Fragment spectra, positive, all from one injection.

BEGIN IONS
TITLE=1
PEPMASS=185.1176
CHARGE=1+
79.054 5 C6H7+ (loss of C4H10O3)
81.070 9 C6H9+ (loss of C4H8O3)
83.049 2
84.960 1
91.054 3
93.070 15 C7H9+ (loss of C3H8O3)
95.049 4
95.086 13 C7H11+ (loss of C3H6O3)
97.065 10 C6H9O+ (loss of C4H8O2)
97.101 1
99.044 2
105.070 4 C8H9+ (loss of C2H8O3)
107.049 2
107.086 100 C8H11+ (loss of C2H6O3)
109.065 10 C7H9O+ (loss of C3H8O2)
109.101 1
111.044 5 C6H7O2+ (loss of C4H10O)
111.080 3
121.066 2
121.101 100 C9H13+ (loss of CH2O2 + H2O)
123.044 1
123.081 3
123.117 6 C9H15+ (loss of CH2O3)
125.050 1
125.060 11 C7H9O2+ (loss of C3H8O)
125.096 6 C8H13O+ (loss of C2H4O2)
131.086 6 C10H11+ (loss of 3 H2O)
132.062 2
139.076 5 C8H11O2+ (loss of C2H6O)
139.112 73 C9H15O+ (loss of CH2O2)
149.096 23 C10H13O+ (loss of 2 H2O)
153.055 3
153.091 1
167.070 3
167.107 36 C10H15O2+ (loss of H2O)
185.116 18 C10H17O3+ precursor
END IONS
Ion formula C10H17O3+; adduct and structure open. Estimated probability 1.00. Retention time: 4.5 min.

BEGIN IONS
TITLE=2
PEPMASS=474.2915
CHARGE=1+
87.044 100 C4H7O2+
89.060 25 C4H9O2+
95.050 1
96.044 1
99.044 2
103.039 3
111.044 1
113.060 1
117.055 1
123.081 1
130.159 1
131.034 5 C5H7O4+
131.070 4 C6H11O3+
133.086 16 C6H13O3+
137.060 2
151.040 1
167.070 1
175.097 1
177.113 3
182.191 18 C12H24N+
183.195 3
219.123 3
457.267 4
END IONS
Likely formula C20H40O11 ([M+NH4]+, ion C20H44NO11+). Likely class: Organooxygen compounds. Estimated probability 0.98. Retention time: 4.8 min.
Structure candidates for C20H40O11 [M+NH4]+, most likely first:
CC(=O)OCCOCCOCCOCCOCCOCCOCCOCCOCCO (in silico), p=0.23
not listed, p=0.77

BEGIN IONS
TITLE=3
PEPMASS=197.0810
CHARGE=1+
79.054 3
81.070 7 C6H9+ (loss of C4H4O4)
91.054 7 C7H7+ (loss of C3H6O4)
93.070 18 C7H9+ (loss of C3H4O4)
95.049 10 C6H7O+ (loss of C4H6O3)
95.086 7 C7H11+ (loss of C3H2O4)
97.065 5 C6H9O+ (loss of C4H4O3)
99.044 30 C5H7O2+ (loss of C5H6O2)
105.070 9 C8H9+ (loss of C2H4O4)
107.086 11 C8H11+ (loss of C2H2O4)
109.065 11 C7H9O+ (loss of C3H4O3)
109.101 7 C8H13+ (loss of C2O4)
119.086 10 C9H11+ (loss of CH2O4)
121.065 4 C8H9O+ (loss of C2H4O3)
121.101 3
123.044 12 C7H7O2+ (loss of C3H6O2)
123.080 8 C8H11O+ (loss of C2H2O3)
125.060 6 C7H9O2+ (loss of C3H4O2)
133.065 3
133.101 18
135.081 5 C9H11O+ (loss of CH2O3)
135.117 3
137.060 15 C8H9O2+ (loss of C2H4O2)
137.096 18
139.075 4
140.047 55 C7H8O3+•
151.075 13 C9H11O2+ (loss of CH2O2)
151.112 20
155.070 100 C8H11O3+ (loss of C2H2O)
161.096 9
165.055 3
173.081 4
179.071 8
179.106 39
182.084 18
197.082 33 C10H13O4+ precursor
END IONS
Likely formula C10H12O4 ([M+H]+, ion C10H13O4+). Estimated probability 0.96. Retention time: 4.8 min.
Structure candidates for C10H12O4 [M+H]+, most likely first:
3',5'-Dimethoxy-4'-hydroxyacetophenone, COc1cc(C(C)=O)cc(OC)c1O, p=0.15
1-(3-hydroxy-4,5-dimethoxyphenyl)ethanone, COc1cc(C(C)=O)cc(O)c1OC, p=0.04
not listed, p=0.81

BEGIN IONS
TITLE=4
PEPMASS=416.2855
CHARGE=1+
87.044 5 C4H7O2+
89.060 100 C4H9O2+
103.076 1
107.071 2
117.091 95 C6H13O2+
131.071 1
133.086 59 C6H13O3+
161.117 24 C8H17O3+
167.071 1
177.112 17 C8H17O4+
182.191 21 C12H24N+
205.144 1
221.139 2
267.180 1
283.176 1
311.208 2
355.234 2
399.260 20 C18H39O9+ (loss of NH3)
416.286 1 C18H42NO9+ precursor
END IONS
Ion formula C18H42NO9+; adduct and structure open. Likely class: Organooxygen compounds. Estimated probability 1.00. Retention time: 4.7 min.

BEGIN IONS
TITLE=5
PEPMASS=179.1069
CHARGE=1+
79.054 5 C6H7+ (loss of C5H8O2)
81.070 8 C6H9+ (loss of C5H6O2)
91.054 12 C7H7+ (loss of C4H8O2)
93.070 11 C7H9+ (loss of C4H6O2)
95.049 9 C6H7O+ (loss of C5H8O)
95.086 6 C7H11+ (loss of C4H4O2)
105.070 27 C8H9+ (loss of C3H6O2)
107.049 4 C7H7O+ (loss of C4H8O)
107.086 17 C8H11+ (loss of C3H4O2)
109.029 4 C6H5O2+ (loss of C5H10)
109.065 12 C7H9O+ (loss of C4H6O)
109.076 4
109.101 6 C8H13+ (loss of C3H2O2)
119.049 4 C8H7O+ (loss of C3H8O)
119.086 20 C9H11+ (loss of C2H4O2)
121.065 9 C8H9O+ (loss of C3H6O)
121.101 3 C9H13+ (loss of C2H2O2)
123.044 4 C7H7O2+ (loss of C4H8)
123.080 7 C8H11O+ (loss of C3H4O)
123.091 4
123.117 3 C9H15+ (loss of C2O2)
133.065 47 C9H9O+ (loss of C2H6O)
133.101 40 C10H13+ (loss of CH2O2)
135.081 5 C9H11O+ (loss of C2H4O)
136.099 7
137.060 10 C8H9O2+ (loss of C3H6)
137.096 16 C9H13O+ (loss of C2H2O)
143.086 4 C11H11+ (loss of 2 H2O)
147.044 5
151.076 22 C9H11O2+ (loss of C2H4)
151.087 3
151.112 26 C10H15O+ (loss of CO)
161.060 38
161.096 31 C11H13O+ (loss of H2O)
164.130 4
179.106 100 C11H15O2+ precursor
END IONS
Ion formula C11H15O2+; adduct and structure open. Estimated probability 1.00. Retention time: 4.9 min.

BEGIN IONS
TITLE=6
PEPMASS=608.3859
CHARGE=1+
87.044 13 C4H7O2+
89.060 100 C4H9O2+
107.070 2
117.091 2 C6H13O2+
131.070 4
133.086 69 C6H13O3+
175.097 3
177.112 20 C8H17O4+
221.139 3 C10H21O5+
283.175 2
591.359 6
608.386 1 C26H58NO14+ precursor
END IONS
Level 3: C26H54O14 | [M+NH4]+ | HO-PEG13-OH or isomer | OCCOCCOCCOCCOCCOCCOCCOCCOCCOCCOCCOCCOCCO. Retention time: 4.6 min.

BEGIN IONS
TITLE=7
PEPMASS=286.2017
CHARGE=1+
91.054 1
93.070 1
95.086 2
96.045 2
99.044 2
109.101 7 C8H13+ (loss of C7H15NO4)
111.117 1
112.112 1
119.086 2
121.065 2
123.044 1
136.113 1
137.060 1
137.096 2
144.081 1
154.123 34 C9H16NO+ (loss of C6H12O3)
172.133 100 C9H18NO2+ (loss of C6H10O2)
191.070 1
233.117 1
251.128 1
268.132 1
268.192 1
286.201 7 C15H28NO4+ precursor
END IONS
Ion formula C15H28NO4+; adduct and structure open. Estimated probability 0.97. Retention time: 4.3 min.

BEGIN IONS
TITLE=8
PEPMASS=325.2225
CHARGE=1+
75.044 94 C3H7O2+
79.054 3
83.050 3
85.065 7 C5H9O+
87.044 6 C4H7O2+
91.039 12 C3H7O3+
95.049 4
97.065 29 C6H9O+
99.044 4 C5H7O2+
99.081 29 C6H11O+
103.039 3
103.075 4
107.049 3
109.065 3
109.076 3
113.060 36 C6H9O2+
114.092 4
115.076 86 C6H11O2+
117.091 20 C6H13O2+
121.065 4
131.070 4 C6H11O3+ (loss of C9H22O4)
131.118 3
133.086 100 C6H13O3+ (loss of C9H20O4)
135.080 4 C9H11O+ (loss of C6H22O6)
137.060 5 C8H9O2+ (loss of C7H24O5)
151.076 4
163.076 3
173.118 40 C9H17O3+ (loss of C6H16O4)
191.128 36 C9H19O4+ (loss of C6H14O3)
209.138 3
249.170 7 C12H25O5+ (loss of C3H8O2)
267.180 5 C12H27O6+ (loss of C3H6O)
307.116 6
307.150 4
307.210 4
325.222 21 C15H33O7+ precursor
END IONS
Likely formula C15H32O7 ([M+H]+, ion C15H33O7+). Estimated probability 0.96. Retention time: 4.3 min.
Structure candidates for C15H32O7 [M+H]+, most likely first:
CC(O)COCC(COCC(C)OCC(C)O)OCC(C)O, p=0.12
CC(O)COC(C)COCC(O)COC(C)COC(C)CO, p=0.05
not listed, p=0.83

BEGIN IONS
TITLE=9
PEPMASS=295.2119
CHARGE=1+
81.070 1
85.065 2
87.081 1
95.049 1
97.065 1
99.081 2
101.060 6 C5H9O2+ (loss of C9H22O4)
103.076 100 C5H11O2+ (loss of C9H20O4)
115.076 1
117.091 28 C6H13O2+ (loss of C8H18O4)
121.065 1
121.086 1
133.065 1
137.060 1
151.076 1
161.060 2
161.118 17 C8H17O3+ (loss of C6H14O3)
175.133 4
179.129 2
189.055 2
217.050 2
219.159 2
221.081 2
237.170 1
245.045 5
277.105 1
277.152 1
277.192 1
END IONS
Likely formula C14H30O6 ([M+H]+, ion C14H31O6+). Likely class: Organooxygen compounds. Estimated probability 0.99. Retention time: 4.9 min.
Structure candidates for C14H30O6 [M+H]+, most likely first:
CC(O)COC(C)COC(C)COC(C)COCCO (in silico), p=0.14
CC(O)COCC(C)OCCOC(C)COCC(C)O, p=0.03
not listed, p=0.83

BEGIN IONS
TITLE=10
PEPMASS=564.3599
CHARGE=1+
87.044 11 C4H7O2+
89.060 100 C4H9O2+ (piece *CCOCCO)
107.070 2
117.091 1 C6H13O2+
131.070 4 C6H11O3+
133.086 67 C6H13O3+ (piece *CCOCCOCCO)
175.097 2 C8H15O4+
177.112 21 C8H17O4+ (piece *CCOCCOCCOCCO)
221.139 4 C10H21O5+ (piece *CCOCCOCCOCCOCCO)
283.176 2
327.202 1
503.308 1
547.333 7 C24H51O13+ (loss of NH3)
564.360 1 C24H54NO13+ precursor
END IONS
C24H50O13, seen as [M+NH4]+. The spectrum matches dodecaethylene glycol, OCCOCCOCCOCCOCCOCCOCCOCCOCCOCCOCCOCCO (MSI level 2). (Organooxygen compounds). Retention time: 4.5 min.

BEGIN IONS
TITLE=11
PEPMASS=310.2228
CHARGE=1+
75.044 3
85.065 2
87.081 4 C5H11O+
96.045 2
97.065 19 C6H9O+
99.044 2
99.081 2
100.039 4
101.060 85 C5H9O2+
103.076 35 C5H11O2+
108.081 3
115.076 100 C6H11O2+ (loss of C8H21NO4)
117.091 9 C6H13O2+ (loss of C8H19NO4)
119.071 2
121.065 2
122.097 3
123.044 2
137.060 8 C8H9O2+ (loss of C6H23NO4)
144.081 5
148.076 4
151.076 3
159.102 6 C8H15O3+ (loss of C6H17NO3)
161.118 7 C8H17O3+ (loss of C6H15NO3)
167.070 3
168.102 7 C9H14NO2+ (loss of C5H18O4)
173.119 6
174.128 4
175.133 2
177.113 2
187.136 4
212.119 3
215.071 8
217.144 3
257.175 2
275.185 5 C14H27O5+ (loss of H2O + NH3)
293.196 4
END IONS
Likely formula C14H28O6 ([M+NH4]+, ion C14H32NO6+). Estimated probability 0.94. Retention time: 4.8 min.

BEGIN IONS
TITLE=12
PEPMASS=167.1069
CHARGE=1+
79.054 10 C6H7+ (loss of C4H8O2)
81.034 1
81.070 8 C6H9+ (loss of C4H6O2)
83.049 2
84.960 15
91.054 5 C7H7+ (loss of C3H8O2)
93.070 19 C7H9+ (loss of C3H6O2)
95.049 4 C6H7O+ (loss of C4H8O)
95.086 4 C7H11+ (loss of C3H4O2)
97.065 3
97.076 2
102.970 4
105.070 8 C8H9+ (loss of C2H6O2)
107.049 3
107.086 100 C8H11+ (loss of C2H4O2)
109.065 20 C7H9O+ (loss of C3H6O)
111.021 8
111.044 2
111.080 2
111.092 2
120.981 2
121.065 4 C8H9O+ (loss of C2H6O)
121.101 37 C9H13+ (loss of CH2O2)
123.080 4 C8H11O+ (loss of C2H4O)
123.117 1
125.060 5 C7H9O2+ (loss of C3H6)
125.071 5
125.096 6 C8H13O+ (loss of C2H2O)
131.086 7 C10H11+ (loss of 2 H2O)
139.052 1
139.075 2
139.112 5 C9H15O+ (loss of CO)
143.997 1
149.060 2
149.096 31 C10H13O+ (loss of H2O)
167.107 26 C10H15O2+ precursor
END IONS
Ion formula C10H15O2+; adduct and structure open. Estimated probability 1.00. Retention time: 4.6 min.

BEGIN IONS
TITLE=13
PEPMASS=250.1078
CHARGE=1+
75.044 1
97.065 2
98.068 1
107.049 8 C7H7O+ (loss of C6H9NO3)
115.075 6 C6H11O2+ (loss of C7H5NO2)
116.079 5
121.065 11 C8H9O+ (loss of C5H7NO3)
130.065 12 C9H8N+ (loss of C4H8O4)
144.081 11 C10H10N+ (loss of C3H6O4)
162.055 7 C9H8NO2+ (loss of C4H8O2)
178.050 2
180.066 100 C9H10NO3+ (loss of C4H6O)
190.085 2
214.086 1
218.154 1
232.097 39 C13H14NO3+ (loss of H2O)
232.134 1
232.170 3
250.107 96 C13H16NO4+ precursor
END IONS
Ion formula C13H16NO4+; adduct and structure open. Estimated probability 0.99. Retention time: 4.4 min.

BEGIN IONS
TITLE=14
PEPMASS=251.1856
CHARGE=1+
81.070 2
86.097 2
93.070 1
99.044 1
99.081 6 C6H11O+ (loss of C6H16O4)
101.096 2
105.070 2
107.086 2
115.075 3
117.091 100 C6H13O2+ (loss of C6H14O3)
119.086 1
131.085 1
135.081 1
135.102 3
145.101 2
147.100 2
163.075 2
163.112 1
173.096 2
175.113 5
175.134 11 C9H19O3+ (loss of C3H8O2)
177.091 2
191.070 3
191.106 2
193.085 1
193.144 2
205.087 3
205.122 2
205.158 2
215.143 3
219.159 2
233.081 4
233.117 2
233.155 2
233.174 4
251.185 31 C12H27O5+ precursor
END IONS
Likely formula C12H26O5 ([M+H]+, ion C12H27O5+). Likely class: Organooxygen compounds. Estimated probability 0.96. Retention time: 4.6 min.
Structure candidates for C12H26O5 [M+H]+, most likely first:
CC(O)COCC(C)OC(C)COCC(C)O, p=0.29
Tetrapropylene glycol, CC(O)COC(C)COC(C)COC(C)CO, p=0.18
CC(O)COC(C)COCC(C)OCC(C)O, p=0.17
1-[2-[2-(2-hydroxypropoxy)propoxy]propoxy]propan-2-ol, CC(O)COCC(C)OCC(C)OCC(C)O, p=0.09
3-[3-[3-(3-hydroxypropoxy)propoxy]propoxy]propan-1-ol, OCCCOCCCOCCCOCCCO, p=0.09
not listed, p=0.18

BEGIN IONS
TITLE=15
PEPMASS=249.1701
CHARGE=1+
75.044 22 C3H7O2+ (loss of C9H18O3)
79.055 2
81.070 1
87.081 3
95.049 1
97.065 29 C6H9O+ (loss of C6H16O4)
99.081 2
115.076 100 C6H11O2+ (loss of C6H14O3)
117.091 12 C6H13O2+ (loss of C6H12O3)
133.065 1
133.086 5 C6H13O3+ (loss of C6H12O2)
147.081 1
161.060 2
161.096 2
173.118 3
175.075 2
179.070 1
185.096 1
189.054 3
189.090 2
189.126 1
203.071 3
203.106 2
231.065 4
231.099 2
231.161 3
END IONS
Likely formula C12H24O5 ([M+H]+, ion C12H25O5+). Estimated probability 0.97. Retention time: 4.4 min.

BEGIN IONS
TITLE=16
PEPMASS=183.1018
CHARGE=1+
79.054 10 C6H7+ (loss of C4H8O3)
81.070 19 C6H9+ (loss of C4H6O3)
83.049 9 C5H7O+ (loss of C5H8O2)
83.086 18 C6H11+ (loss of C4H4O3)
84.089 15
85.065 8 C5H9O+ (loss of C5H6O2)
91.054 9 C7H7+ (loss of C3H8O3)
93.070 17 C7H9+ (loss of C3H6O3)
95.049 34 C6H7O+ (loss of C4H8O2)
95.086 45 C7H11+ (loss of C3H4O3)
97.065 8 C6H9O+ (loss of C4H6O2)
99.044 19 C5H7O2+ (loss of C5H8O)
100.112 25
101.115 26
105.070 12 C8H9+ (loss of C2H6O3)
107.086 13 C8H11+ (loss of C2H4O3)
109.065 34 C7H9O+ (loss of C3H6O2)
109.101 45 C8H13+ (loss of C2H2O3)
113.060 12 C6H9O2+ (loss of C4H6O)
113.964 11
119.086 28 C9H11+ (loss of CH2O2 + H2O)
123.044 28 C7H7O2+ (loss of C3H8O)
123.080 51 C8H11O+ (loss of C2H4O2)
123.117 8
124.052 11 C7H8O2+•
125.060 11 C7H9O2+ (loss of C3H6O)
137.060 10 C8H9O2+ (loss of C2H6O)
137.096 100 C9H13O+ (loss of CH2O2)
139.075 34 C8H11O2+ (loss of C2H4O)
141.091 7 C8H13O2+ (loss of C2H2O)
147.080 13 C10H11O+ (loss of 2 H2O)
151.076 7 C9H11O2+ (loss of CH4O)
155.071 10 C8H11O3+ (loss of C2H4)
155.107 58 C9H15O2+ (loss of CO)
165.055 9
165.091 82 C10H13O2+ (loss of H2O)
END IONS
Ion formula C10H15O3+; adduct and structure open. Estimated probability 1.00. Retention time: 4.9 min.

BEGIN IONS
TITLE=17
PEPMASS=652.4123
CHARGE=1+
87.044 14 C4H7O2+
89.060 100 C4H9O2+
107.070 2
117.091 2 C6H13O2+
131.071 5 C6H11O3+
133.086 66 C6H13O3+
175.097 3 C8H15O4+
177.112 19 C8H17O4+
182.191 2
221.139 3 C10H21O5+
283.175 1
635.386 4 C28H59O15+ (loss of NH3)
END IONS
Level 3: C28H58O15 | [M+NH4]+ | HO-PEG14-OH or isomer | OCCOCCOCCOCCOCCOCCOCCOCCOCCOCCOCCOCCOCCOCCO. Retention time: 4.7 min.

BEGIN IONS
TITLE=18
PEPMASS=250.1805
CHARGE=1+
91.054 1
94.065 3 C6H8N+ (loss of C9H16O2)
97.065 1
98.060 2 C5H8NO+ (loss of C10H16O)
105.070 1
107.049 2 C7H7O+ (loss of C8H17NO)
115.076 2 C6H11O2+ (loss of C9H13N)
116.079 1
119.086 2 C9H11+ (loss of C6H13NO2)
120.081 3 C8H10N+ (loss of C7H14O2)
129.070 1 C10H9+ (loss of C5H15NO2)
134.096 3 C9H12N+ (loss of C6H12O2)
137.096 1 C9H13O+ (loss of C6H11NO)
144.081 4
145.101 2 C11H13+ (loss of C4H11NO2)
146.097 24 C10H12N+ (loss of C5H12O2)
147.081 2 C10H11O+ (loss of C5H13NO)
160.112 1
162.128 3 C11H16N+ (loss of C4H8O2)
164.107 10 C10H14NO+ (loss of C5H10O)
177.067 1
180.066 6
188.144 1 C13H18N+ (loss of C2H6O2)
189.128 1
190.085 1
204.101 1
205.085 1
206.154 1 C13H20NO+ (loss of C2H4O)
214.159 1 C15H20N+ (loss of 2 H2O)
215.144 2 C15H19O+ (loss of H2O + NH3)
218.154 4 C14H20NO+ (loss of CH4O)
232.097 4
232.135 2
232.170 22 C15H22NO+ (loss of H2O)
235.100 1
250.180 100 C15H24NO2+ precursor
END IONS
Likely formula C15H23NO2 ([M+H]+, ion C15H24NO2+). Estimated probability 0.78. Retention time: 4.6 min.

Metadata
Source given for the study: environmental samples
Acquired on: Q Exactive
Preparation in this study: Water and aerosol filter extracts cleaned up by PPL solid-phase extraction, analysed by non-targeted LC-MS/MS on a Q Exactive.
Sample metadata: material: aerosol filter extract
Data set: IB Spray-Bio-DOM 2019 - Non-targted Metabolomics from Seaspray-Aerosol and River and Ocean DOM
